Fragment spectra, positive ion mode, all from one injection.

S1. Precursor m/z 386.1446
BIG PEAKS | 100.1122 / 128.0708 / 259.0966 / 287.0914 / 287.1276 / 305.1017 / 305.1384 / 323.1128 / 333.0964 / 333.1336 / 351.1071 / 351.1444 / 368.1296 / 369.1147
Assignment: Composition C17H24NO9+; not identified further. tR 3.5 min.
Peak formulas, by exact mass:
  259.0966: C15H15O4+ loss of C2H9NO5
  287.0914: C16H15O5+ loss of CH9NO4
  305.1017: C16H17O6+ loss of CH7NO3
  323.1128: C16H19O7+ loss of CH5NO2
  333.0964: C17H17O7+ loss of 2 H2O + NH3
  351.1071: C17H19O8+ loss of H2O + NH3

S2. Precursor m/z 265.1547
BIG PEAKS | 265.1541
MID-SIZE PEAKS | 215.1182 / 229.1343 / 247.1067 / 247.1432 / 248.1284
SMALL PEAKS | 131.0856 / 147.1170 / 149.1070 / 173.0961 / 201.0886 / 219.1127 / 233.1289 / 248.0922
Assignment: Composition C14H21N2O3+; not identified further. tR 3.6 min.
Peak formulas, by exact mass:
  131.0856: C10H11+ loss of C4H10N2O3
  147.1170: C11H15+ loss of C3H6N2O3
  149.1070: C9H13N2+ loss of C5H8O3
  173.0961: C12H13O+ loss of C2H8N2O2
  215.1182: C13H15N2O+ loss of CH6O2
  219.1127: C12H15N2O2+ loss of C2H6O
  229.1343: C14H17N2O+ loss of 2 H2O
  233.1289: C13H17N2O2+ loss of CH4O
  247.1432: C14H19N2O2+ loss of H2O
  248.1284: C14H18NO3+ loss of NH3
  265.1541: C14H21N2O3+ precursor

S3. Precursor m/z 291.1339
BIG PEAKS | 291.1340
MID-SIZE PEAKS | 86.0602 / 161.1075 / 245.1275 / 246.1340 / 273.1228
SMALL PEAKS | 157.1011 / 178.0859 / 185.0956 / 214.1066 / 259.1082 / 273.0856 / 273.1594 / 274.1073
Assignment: Composition C15H19N2O4+; not identified further. tR 3.7 min.
Peak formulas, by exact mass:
  86.0602: C4H8NO+
  157.1011: C12H13+ loss of C3H6N2O4
  161.1075: C10H13N2+ loss of C5H6O4
  178.0859: C10H12NO2+ loss of C5H7NO2
  185.0956: C13H13O+ loss of C2H6N2O3
  214.1066: C10H16NO4+ loss of C5H3N
  259.1082: C14H15N2O3+ loss of CH4O
  273.1228: C15H17N2O3+ loss of H2O
  274.1073: C15H16NO4+ loss of NH3
  291.1340: C15H19N2O4+ precursor

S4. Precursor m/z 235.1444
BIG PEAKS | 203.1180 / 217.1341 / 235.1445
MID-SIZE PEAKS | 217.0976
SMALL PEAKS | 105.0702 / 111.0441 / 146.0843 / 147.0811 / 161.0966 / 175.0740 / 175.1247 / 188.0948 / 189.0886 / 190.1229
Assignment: Ion C13H19N2O2+, likely [M+H]+ of C13H18N2O2; structure open. tR 3.7 min.
Peak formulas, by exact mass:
  161.0966: C11H13O+ loss of C2H6N2O
  203.1180: C12H15N2O+ loss of CH4O
  217.1341: C13H17N2O+ loss of H2O
  235.1445: C13H19N2O2+ precursor

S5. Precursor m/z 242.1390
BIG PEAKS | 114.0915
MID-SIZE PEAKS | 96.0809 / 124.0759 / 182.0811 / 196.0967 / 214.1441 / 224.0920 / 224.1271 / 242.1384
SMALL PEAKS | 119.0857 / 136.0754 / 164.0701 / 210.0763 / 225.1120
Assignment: Composition C12H20NO4+; not identified further. tR 3.7 min.
Candidates, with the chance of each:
  6-(5-carboxypentylamino)-6-oxohexanoic acid, O=C(O)CCCCCNC(=O)CCCCC(=O)O as [M+H-H2O]+ 0.17
  6-(2,7-dioxoazepan-1-yl)hexanoic acid, O=C(O)CCCCCN1C(=O)CCCCC1=O as [M+H]+ 0.05
  something else 0.78
Peak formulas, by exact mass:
  96.0809: C6H10N+ loss of C6H10O4
  114.0915: C6H12NO+ loss of C6H8O3
  124.0759: C7H10NO+ loss of C5H10O3
  136.0754: C8H10NO+ loss of C4H10O3
  182.0811: C9H12NO3+ loss of C3H8O
  196.0967: C10H14NO3+ loss of C2H6O
  214.1441: C11H20NO3+ loss of CO
  242.1384: C12H20NO4+ precursor

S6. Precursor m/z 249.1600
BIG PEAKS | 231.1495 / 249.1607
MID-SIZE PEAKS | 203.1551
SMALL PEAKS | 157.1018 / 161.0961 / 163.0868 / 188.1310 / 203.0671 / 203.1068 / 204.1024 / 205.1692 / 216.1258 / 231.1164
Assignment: Composition C14H21N2O2+; not identified further. tR 3.7 min.
Peak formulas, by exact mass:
  161.0961: C11H13O+ loss of C3H8N2O
  163.0868: C9H11N2O+ loss of C5H10O
  203.1068: C13H15O2+ loss of CH6N2
  203.1551: C13H19N2+ loss of CH2O2
  204.1024: C12H14NO2+ loss of C2H7N
  205.1692: C13H21N2+ loss of CO2
  231.1495: C14H19N2O+ loss of H2O
  249.1607: C14H21N2O2+ precursor

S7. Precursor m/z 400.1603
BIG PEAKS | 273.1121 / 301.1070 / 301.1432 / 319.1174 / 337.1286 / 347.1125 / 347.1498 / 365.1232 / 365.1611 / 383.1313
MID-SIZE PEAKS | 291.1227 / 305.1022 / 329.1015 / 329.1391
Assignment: Composition C18H26NO9+; not identified further. tR 3.8 min.
Peak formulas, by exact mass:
  273.1121: C16H17O4+ loss of C2H9NO5
  291.1227: C16H19O5+ loss of C2H7NO4
  301.1070: C17H17O5+ loss of CH9NO4
  305.1022: C16H17O6+ loss of C2H9NO3
  319.1174: C17H19O6+ loss of CH7NO3
  329.1015: C18H17O6+ loss of H9NO3
  337.1286: C17H21O7+ loss of CH5NO2
  347.1125: C18H19O7+ loss of 2 H2O + NH3
  365.1232: C18H21O8+ loss of H2O + NH3

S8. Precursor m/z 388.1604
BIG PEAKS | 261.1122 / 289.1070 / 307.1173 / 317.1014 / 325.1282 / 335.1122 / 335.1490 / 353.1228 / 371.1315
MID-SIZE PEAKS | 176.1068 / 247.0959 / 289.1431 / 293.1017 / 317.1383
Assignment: Composition C17H26NO9+; not identified further. Class: Prenol lipids. tR 3.8 min.
Peak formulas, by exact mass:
  176.1068: C11H14NO+
  247.0959: C14H15O4+ loss of C3H11NO5
  261.1122: C15H17O4+ loss of C2H9NO5
  289.1070: C16H17O5+ loss of CH9NO4
  293.1017: C15H17O6+ loss of C2H9NO3
  307.1173: C16H19O6+ loss of CH7NO3
  317.1014: C17H17O6+ loss of H9NO3
  325.1282: C16H21O7+ loss of CH5NO2
  335.1122: C17H19O7+ loss of 2 H2O + NH3
  353.1228: C17H21O8+ loss of H2O + NH3

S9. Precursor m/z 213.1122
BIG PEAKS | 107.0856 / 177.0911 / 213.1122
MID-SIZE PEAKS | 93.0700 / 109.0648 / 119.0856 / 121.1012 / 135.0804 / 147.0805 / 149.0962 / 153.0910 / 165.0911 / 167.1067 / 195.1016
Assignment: Composition C11H17O4+; not identified further. tR 3.8 min.
Peak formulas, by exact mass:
  93.0700: C7H9+ loss of C4H8O4
  107.0856: C8H11+ loss of C3H6O4
  109.0648: C7H9O+ loss of C4H8O3
  119.0856: C9H11+ loss of C2H6O4
  121.1012: C9H13+ loss of C2H4O4
  135.0804: C9H11O+ loss of C2H6O3
  147.0805: C10H11O+ loss of CH6O3
  149.0962: C10H13O+ loss of CH2O2 + H2O
  153.0910: C9H13O2+ loss of C2H4O2
  165.0911: C10H13O2+ loss of CH4O2
  167.1067: C10H15O2+ loss of CH2O2
  177.0911: C11H13O2+ loss of 2 H2O
  195.1016: C11H15O3+ loss of H2O
  213.1122: C11H17O4+ precursor

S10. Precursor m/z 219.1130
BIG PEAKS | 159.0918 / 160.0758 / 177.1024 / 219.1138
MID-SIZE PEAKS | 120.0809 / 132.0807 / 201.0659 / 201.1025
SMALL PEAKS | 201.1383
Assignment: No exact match. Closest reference: C5:0 Serotonin, CCCCC(=O)NCCc1c[nH]c2ccc(O)cc12 ([M+H]+ 261.1598), shifted by -42.0470 (-C3H6). (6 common, 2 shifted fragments) Likely C12H14N2O2, observed as [M+H]+. The link is tentative. tR 4.0 min.
Peak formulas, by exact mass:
  132.0807: C9H10N+ loss of C3H5NO2
  159.0918: C10H11N2+ loss of C2H4O2
  160.0758: C10H10NO+ loss of C2H5NO
  177.1024: C10H13N2O+ loss of C2H2O
  201.1025: C12H13N2O+ loss of H2O
  219.1138: C12H15N2O2+ precursor

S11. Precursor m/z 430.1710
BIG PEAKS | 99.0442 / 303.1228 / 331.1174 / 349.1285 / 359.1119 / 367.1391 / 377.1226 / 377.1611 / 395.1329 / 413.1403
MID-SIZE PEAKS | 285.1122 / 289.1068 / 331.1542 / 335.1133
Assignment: Ion C19H28NO10+, likely [M+NH4]+ of C19H24O10; structure open. tR 4.0 min.
Peak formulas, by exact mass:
  99.0442: C5H7O2+
  285.1122: C17H17O4+ loss of C2H11NO6
  289.1068: C16H17O5+ loss of C3H11NO5
  303.1228: C17H19O5+ loss of C2H9NO5
  331.1174: C18H19O6+ loss of CH9NO4
  335.1133: C17H19O7+ loss of C2H9NO3
  349.1285: C18H21O7+ loss of CH7NO3
  359.1119: C19H19O7+ loss of H9NO3
  367.1391: C18H23O8+ loss of CH5NO2
  377.1226: C19H21O8+ loss of 2 H2O + NH3
  395.1329: C19H23O9+ loss of H2O + NH3

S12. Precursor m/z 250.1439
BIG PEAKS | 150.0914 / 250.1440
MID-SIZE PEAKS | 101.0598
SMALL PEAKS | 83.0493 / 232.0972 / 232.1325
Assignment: Composition C14H20NO3+; not identified further. tR 4.0 min.
Peak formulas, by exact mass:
  101.0598: C5H9O2+ loss of C9H11NO
  150.0914: C9H12NO+ loss of C5H8O2
  232.1325: C14H18NO2+ loss of H2O
  250.1440: C14H20NO3+ precursor

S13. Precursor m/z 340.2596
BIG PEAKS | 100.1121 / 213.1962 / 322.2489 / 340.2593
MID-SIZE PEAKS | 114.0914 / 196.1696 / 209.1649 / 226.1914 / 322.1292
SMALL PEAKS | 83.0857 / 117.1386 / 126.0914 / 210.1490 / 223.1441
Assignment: Ion C18H34N3O3+, likely [M+H]+ of C18H33N3O3; structure open. Class: Lactams. tR 4.0 min.
Candidates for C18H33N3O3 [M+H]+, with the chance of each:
  O=C1CCCCCNC(=O)CCCCC(=O)NCCCCCCN1 (in silico) 0.17
  O=C1CCCCCNC(=O)CCCCCNC(=O)CCCCCN1 0.12
  something else 0.71
Peak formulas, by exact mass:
  100.1121: C6H14N+
  114.0914: C6H12NO+
  126.0914: C7H12NO+
  196.1696: C12H22NO+ loss of C6H12N2O2
  209.1649: C12H21N2O+ loss of C6H13NO2
  210.1490: C12H20NO2+ loss of C6H14N2O
  213.1962: C12H25N2O+ loss of C6H9NO2
  223.1441: C12H19N2O2+ loss of C6H15NO
  226.1914: C12H24N3O+ loss of C6H10O2
  322.2489: C18H32N3O2+ loss of H2O
  340.2593: C18H34N3O3+ precursor

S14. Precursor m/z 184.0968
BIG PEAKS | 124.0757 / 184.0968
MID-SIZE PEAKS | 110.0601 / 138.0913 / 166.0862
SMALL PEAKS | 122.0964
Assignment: Ion C9H14NO3+, likely [M+H]+ of C9H13NO3; structure open. tR 4.0 min.
Candidates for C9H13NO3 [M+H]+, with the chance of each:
  CC1(C)OC(=O)C2C(=O)NCCC21 0.07
  O=C(O)CC12CCCN1C(=O)CC2 (in silico) 0.04
  something else 0.89
Peak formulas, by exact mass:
  110.0601: C6H8NO+ loss of C3H6O2
  124.0757: C7H10NO+ loss of C2H4O2
  138.0913: C8H12NO+ loss of CH2O2
  166.0862: C9H12NO2+ loss of H2O
  184.0968: C9H14NO3+ precursor

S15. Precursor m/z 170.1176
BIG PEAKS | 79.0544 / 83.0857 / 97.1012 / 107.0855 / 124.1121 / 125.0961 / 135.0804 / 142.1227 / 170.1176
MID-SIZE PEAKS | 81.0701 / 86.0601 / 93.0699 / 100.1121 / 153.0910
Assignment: Composition C9H16NO2+; not identified further. tR 4.1 min.
Peak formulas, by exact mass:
  79.0544: C6H7+ loss of C3H9NO2
  81.0701: C6H9+ loss of C3H7NO2
  83.0857: C6H11+ loss of C3H5NO2
  86.0601: C4H8NO+ loss of C5H8O
  93.0699: C7H9+ loss of C2H7NO2
  97.1012: C7H13+ loss of C2H3NO2
  100.1121: C6H14N+ loss of C3H2O2
  107.0855: C8H11+ loss of CH5NO2
  124.1121: C8H14N+ loss of CH2O2
  125.0961: C8H13O+ loss of CH3NO
  135.0804: C9H11O+ loss of H2O + NH3
  142.1227: C8H16NO+ loss of CO
  153.0910: C9H13O2+ loss of NH3
  170.1176: C9H16NO2+ precursor

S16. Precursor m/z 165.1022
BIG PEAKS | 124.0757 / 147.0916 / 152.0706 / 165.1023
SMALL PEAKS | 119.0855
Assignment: Composition C9H13N2O+; not identified further. Class: Pyridines and derivatives. tR 4.2 min.
Peak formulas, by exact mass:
  124.0757: C7H10NO+ loss of C2H3N
  147.0916: C9H11N2+ loss of H2O
  165.1023: C9H13N2O+ precursor

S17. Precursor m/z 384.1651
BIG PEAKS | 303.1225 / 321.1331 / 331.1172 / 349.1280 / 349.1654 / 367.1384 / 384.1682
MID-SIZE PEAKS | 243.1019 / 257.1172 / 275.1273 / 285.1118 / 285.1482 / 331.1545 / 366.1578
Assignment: Composition C18H26NO8+; not identified further. tR 4.2 min.
Peak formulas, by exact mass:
  243.1019: C15H15O3+ loss of C3H11NO5
  257.1172: C16H17O3+ loss of C2H9NO5
  275.1273: C16H19O4+ loss of C2H7NO4
  285.1118: C17H17O4+ loss of CH9NO4
  303.1225: C17H19O5+ loss of CH7NO3
  321.1331: C17H21O6+ loss of CH5NO2
  331.1172: C18H19O6+ loss of 2 H2O + NH3
  349.1280: C18H21O7+ loss of H2O + NH3
  367.1384: C18H23O8+ loss of NH3
  384.1682: C18H26NO8+ precursor

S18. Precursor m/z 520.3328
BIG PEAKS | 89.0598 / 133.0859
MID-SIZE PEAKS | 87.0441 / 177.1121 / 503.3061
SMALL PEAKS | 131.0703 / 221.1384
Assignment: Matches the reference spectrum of undecaethylene glycol. Formula C22H46O12, ion [M+NH4]+, structure OCCOCCOCCOCCOCCOCCOCCOCCOCCOCCOCCO. Belongs to Organic oxygen compounds / Organooxygen compounds. tR 4.3 min.
Peak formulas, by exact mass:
  87.0441: C4H7O2+
  89.0598: C4H9O2+ (piece *CCOCCO)
  131.0703: C6H11O3+
  133.0859: C6H13O3+ (piece *CCOCCOCCO)
  177.1121: C8H17O4+ (piece *CCOCCOCCOCCO)
  221.1384: C10H21O5+ (piece *CCOCCOCCOCCOCCO)
  503.3061: C22H47O12+ loss of NH3

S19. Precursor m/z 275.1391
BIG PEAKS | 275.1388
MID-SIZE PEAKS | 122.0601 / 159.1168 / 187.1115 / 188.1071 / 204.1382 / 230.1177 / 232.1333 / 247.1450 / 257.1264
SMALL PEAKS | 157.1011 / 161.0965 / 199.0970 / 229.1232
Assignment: Composition C15H19N2O3+; not identified further. tR 4.3 min.
Peak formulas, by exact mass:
  122.0601: C7H8NO+ loss of C8H11NO2
  157.1011: C12H13+ loss of C3H6N2O3
  159.1168: C12H15+ loss of C3H4N2O3
  161.0965: C11H13O+ loss of C4H6N2O2
  187.1115: C13H15O+ loss of C2H4N2O2
  188.1071: C12H14NO+ loss of C3H5NO2
  204.1382: C13H18NO+ loss of C2HNO2
  230.1177: C14H16NO2+ loss of CH3NO
  232.1333: C14H18NO2+ loss of HNCO
  247.1450: C14H19N2O2+ loss of CO
  275.1388: C15H19N2O3+ precursor

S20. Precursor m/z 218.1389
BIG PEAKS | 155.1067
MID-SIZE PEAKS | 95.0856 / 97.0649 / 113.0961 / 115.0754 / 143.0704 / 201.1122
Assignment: Composition C10H20NO4+; not identified further. tR 4.4 min.
Peak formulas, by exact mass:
  95.0856: C7H11+ loss of C3H9NO4
  97.0649: C6H9O+ loss of C4H11NO3
  113.0961: C7H13O+ loss of C3H7NO3
  115.0754: C6H11O2+ loss of C4H9NO2
  143.0704: C7H11O3+ loss of C3H9NO
  155.1067: C9H15O2+ loss of CH5NO2
  201.1122: C10H17O4+ loss of NH3

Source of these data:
Source given for the study: environmental samples
MS platform: Q Exactive
Study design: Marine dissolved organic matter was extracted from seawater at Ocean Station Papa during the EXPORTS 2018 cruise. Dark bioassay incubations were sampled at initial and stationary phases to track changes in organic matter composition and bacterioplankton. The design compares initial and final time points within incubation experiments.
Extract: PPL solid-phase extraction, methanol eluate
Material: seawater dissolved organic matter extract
Setting: dark incubation experiment
Dataset: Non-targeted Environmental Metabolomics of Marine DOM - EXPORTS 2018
